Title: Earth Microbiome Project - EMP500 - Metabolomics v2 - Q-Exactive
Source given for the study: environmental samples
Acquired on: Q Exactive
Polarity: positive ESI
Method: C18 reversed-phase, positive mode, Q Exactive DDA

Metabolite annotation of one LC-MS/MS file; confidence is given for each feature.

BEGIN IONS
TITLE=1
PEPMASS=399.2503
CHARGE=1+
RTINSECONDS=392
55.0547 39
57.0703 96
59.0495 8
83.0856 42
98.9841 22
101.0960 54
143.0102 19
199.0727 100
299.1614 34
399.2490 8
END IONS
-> [M+H]+ of C18H39O7P: Tri(butoxyethyl)phosphate, CCCCOCCOP(=O)(OCCOCCCC)OCCOCCCC. Class: Organic phosphoric acids and derivatives.
Peak formulas, by exact mass: 55.0547 C4H7+; 57.0703 C4H9+ (*CCCC); 59.0495 C3H7O+; 83.0856 C6H11+; 98.9841 H4O4P+; 101.0960 C6H13O+ (*CCOCCCC); 143.0102 C2H8O5P+; 199.0727 C6H16O5P+; 299.1614 C12H28O6P+ (*OP(=O)(OCCOCCCC)OCCOCCCC); 399.2490 C18H40O7P+ (precursor)
Candidates for C18H39O7P [M+H]+, with the chance of each: Tri(butoxyethyl)phosphate, CCCCOCCOP(=O)(OCCOCCCC)OCCOCCCC, p=97%; something else, p=3%

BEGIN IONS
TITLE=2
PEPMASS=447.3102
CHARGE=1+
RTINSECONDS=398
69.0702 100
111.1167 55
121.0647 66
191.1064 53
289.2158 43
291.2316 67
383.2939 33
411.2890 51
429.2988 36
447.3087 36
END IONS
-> Ion formula C27H43O5+; adduct and structure open.
Peak formulas, by exact mass: 69.0702 C5H9+; 111.1167 C8H15+; 121.0647 C8H9O+; 191.1064 C12H15O2+; 289.2158 C19H29O2+ (C8H14O3 lost); 291.2316 C19H31O2+ (C8H12O3 lost); 383.2939 C26H39O2+ (CH2O2 + H2O lost); 411.2890 C27H39O3+ (2 H2O lost); 429.2988 C27H41O4+ (H2O lost); 447.3087 C27H43O5+ (precursor)

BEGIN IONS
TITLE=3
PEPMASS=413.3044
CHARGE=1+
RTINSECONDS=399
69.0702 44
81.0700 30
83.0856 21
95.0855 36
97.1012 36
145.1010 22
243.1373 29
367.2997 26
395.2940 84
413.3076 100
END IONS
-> Not annotated.

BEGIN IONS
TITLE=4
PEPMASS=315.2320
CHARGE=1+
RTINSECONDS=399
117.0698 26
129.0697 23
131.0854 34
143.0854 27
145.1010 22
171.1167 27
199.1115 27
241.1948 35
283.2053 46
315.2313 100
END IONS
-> Ion formula C21H31O2+; adduct and structure open.
Peak formulas, by exact mass: 117.0698 C9H9+ (C12H22O2 lost); 129.0697 C10H9+ (C11H22O2 lost); 143.0854 C11H11+ (C10H20O2 lost); 145.1010 C11H13+ (C10H18O2 lost); 171.1167 C13H15+ (C8H16O2 lost); 199.1115 C14H15O+ (C7H16O lost); 241.1948 C18H25+ (C3H6O2 lost); 283.2053 C20H27O+ (CH4O lost); 315.2313 C21H31O2+ (precursor)

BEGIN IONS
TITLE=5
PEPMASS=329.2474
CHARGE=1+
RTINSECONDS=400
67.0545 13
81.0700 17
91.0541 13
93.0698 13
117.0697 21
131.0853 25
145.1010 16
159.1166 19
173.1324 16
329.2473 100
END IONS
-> Ion formula C22H33O2+; adduct and structure open.
Peak formulas, by exact mass: 67.0545 C5H7+; 81.0700 C6H9+; 91.0541 C7H7+; 93.0698 C7H9+; 117.0697 C9H9+; 145.1010 C11H13+ (C11H20O2 lost); 159.1166 C12H15+ (C10H18O2 lost); 173.1324 C13H17+ (C9H16O2 lost); 329.2473 C22H33O2+ (precursor)

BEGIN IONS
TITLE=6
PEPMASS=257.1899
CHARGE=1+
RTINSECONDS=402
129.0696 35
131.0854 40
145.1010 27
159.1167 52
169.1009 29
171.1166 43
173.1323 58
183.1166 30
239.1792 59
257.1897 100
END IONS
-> Ion formula C18H25O+; adduct and structure open.
Peak formulas, by exact mass: 129.0696 C10H9+ (C8H16O lost); 145.1010 C11H13+ (C7H12O lost); 159.1167 C12H15+ (C6H10O lost); 169.1009 C13H13+ (C5H12O lost); 171.1166 C13H15+ (C5H10O lost); 173.1323 C13H17+ (C5H8O lost); 183.1166 C14H15+ (C4H10O lost); 239.1792 C18H23+ (H2O lost); 257.1897 C18H25O+ (precursor)

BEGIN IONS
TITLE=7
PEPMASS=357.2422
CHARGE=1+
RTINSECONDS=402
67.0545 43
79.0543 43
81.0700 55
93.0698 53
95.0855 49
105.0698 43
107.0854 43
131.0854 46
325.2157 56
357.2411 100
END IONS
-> Ion formula C23H33O3+; adduct and structure open.
Peak formulas, by exact mass: 67.0545 C5H7+; 79.0543 C6H7+; 81.0700 C6H9+; 93.0698 C7H9+; 95.0855 C7H11+; 105.0698 C8H9+; 107.0854 C8H11+; 325.2157 C22H29O2+ (CH4O lost); 357.2411 C23H33O3+ (precursor)

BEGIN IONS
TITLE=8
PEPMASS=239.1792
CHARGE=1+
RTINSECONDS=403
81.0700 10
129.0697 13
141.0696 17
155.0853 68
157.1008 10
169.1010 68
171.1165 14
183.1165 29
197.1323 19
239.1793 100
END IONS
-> Ion formula C18H23+; adduct and structure open.
Peak formulas, by exact mass: 81.0700 C6H9+ (C12H14 lost); 129.0697 C10H9+ (C8H14 lost); 141.0696 C11H9+ (C7H14 lost); 155.0853 C12H11+ (C6H12 lost); 157.1008 C12H13+ (C6H10 lost); 169.1010 C13H13+ (C5H10 lost); 171.1165 C13H15+ (C5H8 lost); 183.1165 C14H15+ (C4H8 lost); 197.1323 C15H17+ (C3H6 lost); 239.1793 C18H23+ (precursor)

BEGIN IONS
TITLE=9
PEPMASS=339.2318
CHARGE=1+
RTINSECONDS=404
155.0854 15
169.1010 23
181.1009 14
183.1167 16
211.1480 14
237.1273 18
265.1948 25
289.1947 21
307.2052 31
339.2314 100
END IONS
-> Ion formula C23H31O2+; adduct and structure open.
Peak formulas, by exact mass: 155.0854 C12H11+ (C11H20O2 lost); 169.1010 C13H13+ (C10H18O2 lost); 181.1009 C14H13+ (C9H18O2 lost); 183.1167 C14H15+ (C9H16O2 lost); 211.1480 C16H19+ (C7H12O2 lost); 237.1273 C17H17O+ (C6H14O lost); 265.1948 C20H25+ (C3H6O2 lost); 289.1947 C22H25+ (CH6O2 lost); 307.2052 C22H27O+ (CH4O lost); 339.2314 C23H31O2+ (precursor)

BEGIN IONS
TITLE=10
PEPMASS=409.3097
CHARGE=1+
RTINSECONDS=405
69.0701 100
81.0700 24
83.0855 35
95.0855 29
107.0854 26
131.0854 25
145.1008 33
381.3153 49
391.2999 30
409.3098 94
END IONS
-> Ion formula C28H41O2+; adduct and structure open.
Peak formulas, by exact mass: 69.0701 C5H9+; 81.0700 C6H9+; 83.0855 C6H11+; 95.0855 C7H11+; 107.0854 C8H11+; 145.1008 C11H13+; 381.3153 C27H41O+ (CO lost); 391.2999 C28H39O+ (H2O lost); 409.3098 C28H41O2+ (precursor)

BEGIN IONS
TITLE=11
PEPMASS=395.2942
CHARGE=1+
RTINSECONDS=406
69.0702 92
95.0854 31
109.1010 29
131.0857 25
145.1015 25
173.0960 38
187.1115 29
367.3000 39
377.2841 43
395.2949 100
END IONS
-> Ion formula C27H39O2+; adduct and structure open. Class: Steroids and steroid derivatives.
Peak formulas, by exact mass: 69.0702 C5H9+; 95.0854 C7H11+; 109.1010 C8H13+; 145.1015 C11H13+; 173.0960 C12H13O+; 187.1115 C13H15O+; 367.3000 C26H39O+ (CO lost); 377.2841 C27H37O+ (H2O lost); 395.2949 C27H39O2+ (precursor)

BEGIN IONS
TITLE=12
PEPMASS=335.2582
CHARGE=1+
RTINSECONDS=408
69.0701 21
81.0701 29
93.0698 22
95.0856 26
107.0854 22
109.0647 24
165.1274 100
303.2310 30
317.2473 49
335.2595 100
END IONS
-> Likely formula C21H34O3 ([M+H]+, ion C21H35O3+).
Peak formulas, by exact mass: 69.0701 C5H9+; 81.0701 C6H9+; 93.0698 C7H9+; 95.0856 C7H11+; 107.0854 C8H11+; 109.0647 C7H9O+; 165.1274 C11H17O+ (C10H18O2 lost); 303.2310 C20H31O2+ (CH4O lost); 317.2473 C21H33O2+ (H2O lost); 335.2595 C21H35O3+ (precursor)

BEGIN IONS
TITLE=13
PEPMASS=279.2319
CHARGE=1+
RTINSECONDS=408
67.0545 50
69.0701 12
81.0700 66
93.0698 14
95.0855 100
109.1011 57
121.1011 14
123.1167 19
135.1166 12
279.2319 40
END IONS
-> Ion formula C18H31O2+; adduct and structure open. Class: Fatty Acyls.
Peak formulas, by exact mass: 67.0545 C5H7+; 69.0701 C5H9+; 81.0700 C6H9+ (C12H22O2 lost); 93.0698 C7H9+ (C11H22O2 lost); 95.0855 C7H11+ (C11H20O2 lost); 109.1011 C8H13+ (C10H18O2 lost); 121.1011 C9H13+ (C9H18O2 lost); 123.1167 C9H15+ (C9H16O2 lost); 135.1166 C10H15+ (C8H16O2 lost); 279.2319 C18H31O2+ (precursor)

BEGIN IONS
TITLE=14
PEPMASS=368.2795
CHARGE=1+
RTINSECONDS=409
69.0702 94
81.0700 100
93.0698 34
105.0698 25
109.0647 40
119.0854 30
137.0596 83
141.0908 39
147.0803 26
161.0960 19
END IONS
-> Likely formula C21H34O4 ([M+NH4]+, ion C21H38NO4+).
Peak formulas, by exact mass: 69.0702 C5H9+; 81.0700 C6H9+; 93.0698 C7H9+; 105.0698 C8H9+; 109.0647 C7H9O+; 119.0854 C9H11+; 137.0596 C8H9O2+; 141.0908 C8H13O2+; 147.0803 C10H11O+; 161.0960 C11H13O+

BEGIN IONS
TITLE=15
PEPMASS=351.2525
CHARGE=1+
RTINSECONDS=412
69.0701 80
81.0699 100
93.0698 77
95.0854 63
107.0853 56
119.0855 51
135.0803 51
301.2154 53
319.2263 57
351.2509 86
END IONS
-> Likely formula C21H34O4 ([M+H]+, ion C21H35O4+).
Peak formulas, by exact mass: 69.0701 C5H9+; 81.0699 C6H9+; 93.0698 C7H9+; 95.0854 C7H11+; 107.0853 C8H11+; 119.0855 C9H11+; 135.0803 C9H11O+; 301.2154 C20H29O2+ (CH6O2 lost); 319.2263 C20H31O3+ (CH4O lost); 351.2509 C21H35O4+ (precursor)

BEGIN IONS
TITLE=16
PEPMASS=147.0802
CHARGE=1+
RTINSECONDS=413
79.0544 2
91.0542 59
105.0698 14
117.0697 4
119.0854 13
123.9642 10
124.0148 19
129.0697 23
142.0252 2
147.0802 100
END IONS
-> Ion formula C10H11O+; adduct and structure open.
Peak formulas, by exact mass: 79.0544 C6H7+ (C4H4O lost); 91.0542 C7H7+ (C3H4O lost); 105.0698 C8H9+ (C2H2O lost); 117.0697 C9H9+ (CH2O lost); 119.0854 C9H11+ (CO lost); 129.0697 C10H9+ (H2O lost); 147.0802 C10H11O+ (precursor)

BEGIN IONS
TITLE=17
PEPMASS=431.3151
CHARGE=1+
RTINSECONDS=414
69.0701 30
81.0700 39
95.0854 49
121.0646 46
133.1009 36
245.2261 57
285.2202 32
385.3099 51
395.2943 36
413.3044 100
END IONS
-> Unknown.

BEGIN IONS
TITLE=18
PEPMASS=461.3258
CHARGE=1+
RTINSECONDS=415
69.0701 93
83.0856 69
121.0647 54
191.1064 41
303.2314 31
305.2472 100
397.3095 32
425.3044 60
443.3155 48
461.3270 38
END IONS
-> Ion formula C28H45O5+; adduct and structure open.
Peak formulas, by exact mass: 69.0701 C5H9+; 83.0856 C6H11+; 121.0647 C8H9O+; 191.1064 C12H15O2+; 303.2314 C20H31O2+ (C8H14O3 lost); 305.2472 C20H33O2+ (C8H12O3 lost); 397.3095 C27H41O2+ (CH2O2 + H2O lost); 425.3044 C28H41O3+ (2 H2O lost); 443.3155 C28H43O4+ (H2O lost); 461.3270 C28H45O5+ (precursor)

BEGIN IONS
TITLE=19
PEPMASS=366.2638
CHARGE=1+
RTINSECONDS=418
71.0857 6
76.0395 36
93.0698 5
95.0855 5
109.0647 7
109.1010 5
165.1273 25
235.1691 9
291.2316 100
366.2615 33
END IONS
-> Likely formula C21H35NO4 ([M+H]+, ion C21H36NO4+). Class: Carboxylic acids and derivatives.
Peak formulas, by exact mass: 71.0857 C5H11+; 76.0395 C2H6NO2+; 93.0698 C7H9+; 95.0855 C7H11+; 109.0647 C7H9O+; 109.1010 C8H13+; 165.1273 C11H17O+; 235.1691 C15H23O2+ (C6H13NO2 lost); 291.2316 C19H31O2+ (C2H5NO2 lost); 366.2615 C21H36NO4+ (precursor)
Candidates for C21H35NO4 [M+H]+, with the chance of each: CCCCCc1cc(C)c(CCCCCCCCC(=O)NCC(=O)O)o1 (in silico), p=9%; CCCCc1oc(CCCCCCCCC(=O)NCC(=O)O)c(C)c1C (in silico), p=4%; something else, p=87%

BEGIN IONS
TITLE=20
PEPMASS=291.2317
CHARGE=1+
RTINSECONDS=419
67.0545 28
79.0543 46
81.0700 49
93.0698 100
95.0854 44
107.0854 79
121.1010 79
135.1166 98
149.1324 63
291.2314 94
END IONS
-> Ion formula C19H31O2+; adduct and structure open. Class: Fatty Acyls.
Peak formulas, by exact mass: 67.0545 C5H7+; 79.0543 C6H7+; 81.0700 C6H9+; 93.0698 C7H9+ (C12H22O2 lost); 95.0854 C7H11+ (C12H20O2 lost); 107.0854 C8H11+ (C11H20O2 lost); 121.1010 C9H13+ (C10H18O2 lost); 135.1166 C10H15+ (C9H16O2 lost); 149.1324 C11H17+ (C8H14O2 lost); 291.2314 C19H31O2+ (precursor)

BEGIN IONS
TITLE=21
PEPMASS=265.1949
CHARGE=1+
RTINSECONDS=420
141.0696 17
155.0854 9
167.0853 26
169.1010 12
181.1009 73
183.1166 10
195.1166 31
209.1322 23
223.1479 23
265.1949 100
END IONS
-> Ion formula C20H25+; adduct and structure open.
Peak formulas, by exact mass: 141.0696 C11H9+ (C9H16 lost); 155.0854 C12H11+ (C8H14 lost); 167.0853 C13H11+ (C7H14 lost); 169.1010 C13H13+ (C7H12 lost); 181.1009 C14H13+ (C6H12 lost); 183.1166 C14H15+ (C6H10 lost); 195.1166 C15H15+ (C5H10 lost); 209.1322 C16H17+ (C4H8 lost); 223.1479 C17H19+ (C3H6 lost); 265.1949 C20H25+ (precursor)

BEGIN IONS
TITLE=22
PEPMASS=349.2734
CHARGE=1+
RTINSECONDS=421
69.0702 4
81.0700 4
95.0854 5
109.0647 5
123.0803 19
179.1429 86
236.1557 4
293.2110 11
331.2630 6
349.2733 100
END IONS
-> Likely formula C22H36O3 ([M+H]+, ion C22H37O3+).
Peak formulas, by exact mass: 69.0702 C5H9+; 81.0700 C6H9+; 95.0854 C7H11+; 109.0647 C7H9O+; 123.0803 C8H11O+; 179.1429 C12H19O+ (C10H18O2 lost); 293.2110 C18H29O3+ (C4H8 lost); 331.2630 C22H35O2+ (H2O lost); 349.2733 C22H37O3+ (precursor)
Candidates for C22H36O3 [M+H]+, with the chance of each: 12,15-Epoxy-13,14-dimethyleicosa-10,12,14-trienoic acid, CCCCCc1oc(C=CCCCCCCCCC(=O)O)c(C)c1C, p=38%; something else, p=62%

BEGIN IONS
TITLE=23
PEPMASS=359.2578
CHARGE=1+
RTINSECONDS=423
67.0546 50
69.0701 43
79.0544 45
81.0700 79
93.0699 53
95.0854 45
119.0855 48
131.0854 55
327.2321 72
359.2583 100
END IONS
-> Ion formula C23H35O3+; adduct and structure open.
Peak formulas, by exact mass: 67.0546 C5H7+; 69.0701 C5H9+; 79.0544 C6H7+; 81.0700 C6H9+; 93.0699 C7H9+; 95.0854 C7H11+; 119.0855 C9H11+; 327.2321 C22H31O2+ (CH4O lost); 359.2583 C23H35O3+ (precursor)

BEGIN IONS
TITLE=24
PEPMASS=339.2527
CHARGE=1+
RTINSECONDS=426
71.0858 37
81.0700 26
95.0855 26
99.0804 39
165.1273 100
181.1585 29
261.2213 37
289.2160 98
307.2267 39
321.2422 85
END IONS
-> Likely formula C20H34O4 ([M+H]+, ion C20H35O4+).
Peak formulas, by exact mass: 71.0858 C5H11+; 81.0700 C6H9+; 95.0855 C7H11+; 99.0804 C6H11O+; 165.1273 C11H17O+ (C9H18O3 lost); 181.1585 C12H21O+ (C8H14O3 lost); 261.2213 C18H29O+ (C2H6O3 lost); 289.2160 C19H29O2+ (CH6O2 lost); 307.2267 C19H31O3+ (CH4O lost); 321.2422 C20H33O3+ (H2O lost)

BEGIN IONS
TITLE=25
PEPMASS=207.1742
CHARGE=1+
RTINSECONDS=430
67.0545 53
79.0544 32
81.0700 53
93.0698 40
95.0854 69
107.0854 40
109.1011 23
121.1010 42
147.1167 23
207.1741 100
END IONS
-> Ion formula C14H23O+; adduct and structure open.
Peak formulas, by exact mass: 67.0545 C5H7+ (C9H16O lost); 79.0544 C6H7+ (C8H16O lost); 81.0700 C6H9+ (C8H14O lost); 93.0698 C7H9+ (C7H14O lost); 95.0854 C7H11+ (C7H12O lost); 107.0854 C8H11+ (C6H12O lost); 109.1011 C8H13+ (C6H10O lost); 121.1010 C9H13+ (C5H10O lost); 147.1167 C11H15+ (C3H8O lost); 207.1741 C14H23O+ (precursor)

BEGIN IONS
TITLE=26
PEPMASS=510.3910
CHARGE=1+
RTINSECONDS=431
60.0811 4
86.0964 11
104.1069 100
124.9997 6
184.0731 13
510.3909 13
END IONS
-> LPC O-18:0, C26H56NO6P, [M+H]+ (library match). The spectrum gives chain length, not branching or attachment site. Compound class: ether lysophosphatidylcholine.
Peak formulas, by exact mass: 60.0811 C3H10N+; 86.0964 C5H12N+; 104.1069 C5H14NO+; 124.9997 C2H6O4P+; 184.0731 C5H15NO4P+; 510.3909 C26H57NO6P+ (precursor)

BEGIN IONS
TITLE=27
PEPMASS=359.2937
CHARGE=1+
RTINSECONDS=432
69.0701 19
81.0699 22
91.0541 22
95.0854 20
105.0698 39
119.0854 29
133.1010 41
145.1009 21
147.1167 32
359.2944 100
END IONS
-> Ion formula C24H39O2+; adduct and structure open.
Peak formulas, by exact mass: 69.0701 C5H9+; 81.0699 C6H9+; 91.0541 C7H7+; 95.0854 C7H11+; 105.0698 C8H9+; 119.0854 C9H11+; 133.1010 C10H13+; 145.1009 C11H13+; 147.1167 C11H15+; 359.2944 C24H39O2+ (precursor)

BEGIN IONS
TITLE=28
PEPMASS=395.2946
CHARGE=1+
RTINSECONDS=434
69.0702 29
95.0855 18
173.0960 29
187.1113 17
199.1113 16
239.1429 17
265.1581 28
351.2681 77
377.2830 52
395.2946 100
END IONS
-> Ion formula C27H39O2+; adduct and structure open.
Peak formulas, by exact mass: 69.0702 C5H9+; 95.0855 C7H11+; 173.0960 C12H13O+; 187.1113 C13H15O+; 199.1113 C14H15O+ (C13H24O lost); 239.1429 C17H19O+ (C10H20O lost); 265.1581 C19H21O+ (C8H18O lost); 351.2681 C25H35O+ (C2H4O lost); 377.2830 C27H37O+ (H2O lost); 395.2946 C27H39O2+ (precursor)
Candidates for C27H42O4 [M+H-2H2O]+, with the chance of each: CC(C)CCCC(C)C1CCC2(O)C3=CC(=O)C4(O)CC(O)CCC4(C)C3=CCC12C (in silico), p=7%; CC(C)CCCC(C)C1C=CC2C3=CC(=O)C4(O)CC(O)CCC4(C)C3(O)CCC21C (in silico), p=3%; something else, p=90%

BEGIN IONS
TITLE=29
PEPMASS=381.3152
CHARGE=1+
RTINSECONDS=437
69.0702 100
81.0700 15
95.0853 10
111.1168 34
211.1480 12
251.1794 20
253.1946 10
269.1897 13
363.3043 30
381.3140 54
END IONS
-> Ion formula C27H41O+; adduct and structure open. Class: Steroids and steroid derivatives.
Peak formulas, by exact mass: 69.0702 C5H9+; 81.0700 C6H9+; 95.0853 C7H11+; 111.1168 C8H15+; 211.1480 C16H19+ (C11H22O lost); 251.1794 C19H23+ (C8H18O lost); 253.1946 C19H25+ (C8H16O lost); 269.1897 C19H25O+ (C8H16 lost); 363.3043 C27H39+ (H2O lost); 381.3140 C27H41O+ (precursor)

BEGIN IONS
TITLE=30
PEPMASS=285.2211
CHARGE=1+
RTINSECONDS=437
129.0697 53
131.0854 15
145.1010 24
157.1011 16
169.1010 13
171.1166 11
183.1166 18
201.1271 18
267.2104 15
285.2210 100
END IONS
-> Ion formula C20H29O+; adduct and structure open.
Peak formulas, by exact mass: 129.0697 C10H9+ (C10H20O lost); 145.1010 C11H13+ (C9H16O lost); 157.1011 C12H13+ (C8H16O lost); 169.1010 C13H13+ (C7H16O lost); 171.1166 C13H15+ (C7H14O lost); 183.1166 C14H15+ (C6H14O lost); 201.1271 C14H17O+ (C6H12 lost); 267.2104 C20H27+ (H2O lost); 285.2210 C20H29O+ (precursor)

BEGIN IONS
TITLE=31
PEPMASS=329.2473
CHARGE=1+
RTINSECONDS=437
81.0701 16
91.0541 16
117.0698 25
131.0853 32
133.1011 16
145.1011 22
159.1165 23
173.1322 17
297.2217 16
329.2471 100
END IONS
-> Ion formula C22H33O2+; adduct and structure open.
Peak formulas, by exact mass: 81.0701 C6H9+; 91.0541 C7H7+; 117.0698 C9H9+; 133.1011 C10H13+ (C12H20O2 lost); 145.1011 C11H13+ (C11H20O2 lost); 159.1165 C12H15+ (C10H18O2 lost); 173.1322 C13H17+ (C9H16O2 lost); 297.2217 C21H29O+ (CH4O lost); 329.2471 C22H33O2+ (precursor)

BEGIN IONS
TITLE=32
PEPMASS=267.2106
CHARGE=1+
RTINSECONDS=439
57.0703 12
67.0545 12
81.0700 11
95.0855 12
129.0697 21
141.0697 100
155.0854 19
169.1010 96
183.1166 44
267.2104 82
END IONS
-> Ion formula C20H27+; adduct and structure open.
Peak formulas, by exact mass: 57.0703 C4H9+; 67.0545 C5H7+; 81.0700 C6H9+ (C14H18 lost); 95.0855 C7H11+ (C13H16 lost); 129.0697 C10H9+ (C10H18 lost); 141.0697 C11H9+ (C9H18 lost); 155.0854 C12H11+ (C8H16 lost); 169.1010 C13H13+ (C7H14 lost); 183.1166 C14H15+ (C6H12 lost); 267.2104 C20H27+ (precursor)

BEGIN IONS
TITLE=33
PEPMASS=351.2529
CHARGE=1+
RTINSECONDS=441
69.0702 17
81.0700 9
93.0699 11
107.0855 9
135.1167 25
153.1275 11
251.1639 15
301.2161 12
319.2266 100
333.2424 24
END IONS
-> Ion formula C21H35O4+; adduct and structure open.
Peak formulas, by exact mass: 69.0702 C5H9+; 81.0700 C6H9+; 93.0699 C7H9+; 107.0855 C8H11+; 135.1167 C10H15+; 153.1275 C10H17O+ (C11H18O3 lost); 251.1639 C15H23O3+ (C6H12O lost); 301.2161 C20H29O2+ (CH6O2 lost); 319.2266 C20H31O3+ (CH4O lost); 333.2424 C21H33O3+ (H2O lost)

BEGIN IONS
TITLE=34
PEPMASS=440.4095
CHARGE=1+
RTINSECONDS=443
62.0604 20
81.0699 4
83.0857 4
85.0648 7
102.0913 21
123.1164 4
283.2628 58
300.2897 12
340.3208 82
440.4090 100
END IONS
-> Likely formula C27H53NO3 ([M+H]+, ion C27H54NO3+). Class: Fatty Acyls.
Peak formulas, by exact mass: 62.0604 C2H8NO+; 81.0699 C6H9+; 83.0857 C6H11+; 85.0648 C5H9O+; 102.0913 C5H12NO+; 123.1164 C9H15+; 283.2628 C18H35O2+ (C9H19NO lost); 300.2897 C18H38NO2+ (C9H16O lost); 340.3208 C21H42NO2+ (C6H12O lost); 440.4090 C27H54NO3+ (precursor)
Candidates for C27H53NO3 [M+H]+, with the chance of each: CCCCCCCCCCCCCCCC(=O)OCCN1C(C)(C)CC(O)CC1(C)C (in silico), p=20%; something else, p=80%

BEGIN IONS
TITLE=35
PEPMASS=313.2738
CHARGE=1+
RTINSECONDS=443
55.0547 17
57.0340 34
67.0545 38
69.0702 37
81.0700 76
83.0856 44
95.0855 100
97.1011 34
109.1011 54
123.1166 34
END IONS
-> Ion formula C19H37O3+; adduct and structure open. Class: Fatty Acyls.
Peak formulas, by exact mass: 55.0547 C4H7+; 57.0340 C3H5O+; 67.0545 C5H7+; 69.0702 C5H9+; 81.0700 C6H9+; 83.0856 C6H11+; 95.0855 C7H11+; 97.1011 C7H13+; 109.1011 C8H13+; 123.1166 C9H15+ (C10H22O3 lost)

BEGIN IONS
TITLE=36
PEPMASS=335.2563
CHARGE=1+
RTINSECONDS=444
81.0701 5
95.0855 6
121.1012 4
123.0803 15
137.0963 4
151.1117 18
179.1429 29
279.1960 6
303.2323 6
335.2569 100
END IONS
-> Ion formula C21H35O3+; adduct and structure open.
Peak formulas, by exact mass: 81.0701 C6H9+; 95.0855 C7H11+; 121.1012 C9H13+; 123.0803 C8H11O+; 137.0963 C9H13O+ (C12H22O2 lost); 151.1117 C10H15O+ (C11H20O2 lost); 179.1429 C12H19O+ (C9H16O2 lost); 279.1960 C17H27O3+ (C4H8 lost); 303.2323 C20H31O2+ (CH4O lost); 335.2569 C21H35O3+ (precursor)

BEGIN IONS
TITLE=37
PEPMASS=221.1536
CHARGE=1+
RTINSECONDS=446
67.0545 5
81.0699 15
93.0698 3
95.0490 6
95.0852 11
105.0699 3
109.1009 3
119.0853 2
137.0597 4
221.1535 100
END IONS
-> Ion formula C14H21O2+; adduct and structure open.
Peak formulas, by exact mass: 67.0545 C5H7+ (C9H14O2 lost); 81.0699 C6H9+ (C8H12O2 lost); 93.0698 C7H9+ (C7H12O2 lost); 95.0490 C6H7O+ (C8H14O lost); 95.0852 C7H11+ (C7H10O2 lost); 105.0699 C8H9+ (C6H12O2 lost); 109.1009 C8H13+ (C6H8O2 lost); 119.0853 C9H11+ (C5H10O2 lost); 137.0597 C8H9O2+ (C6H12 lost); 221.1535 C14H21O2+ (precursor)

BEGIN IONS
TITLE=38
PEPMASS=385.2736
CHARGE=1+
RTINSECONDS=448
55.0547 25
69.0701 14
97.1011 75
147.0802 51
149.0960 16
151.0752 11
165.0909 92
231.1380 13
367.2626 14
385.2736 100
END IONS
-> Ion formula C25H37O3+; adduct and structure open.
Peak formulas, by exact mass: 55.0547 C4H7+; 69.0701 C5H9+; 97.1011 C7H13+; 147.0802 C10H11O+; 149.0960 C10H13O+; 151.0752 C9H11O2+; 165.0909 C10H13O2+; 231.1380 C15H19O2+ (C10H18O lost); 367.2626 C25H35O2+ (H2O lost); 385.2736 C25H37O3+ (precursor)
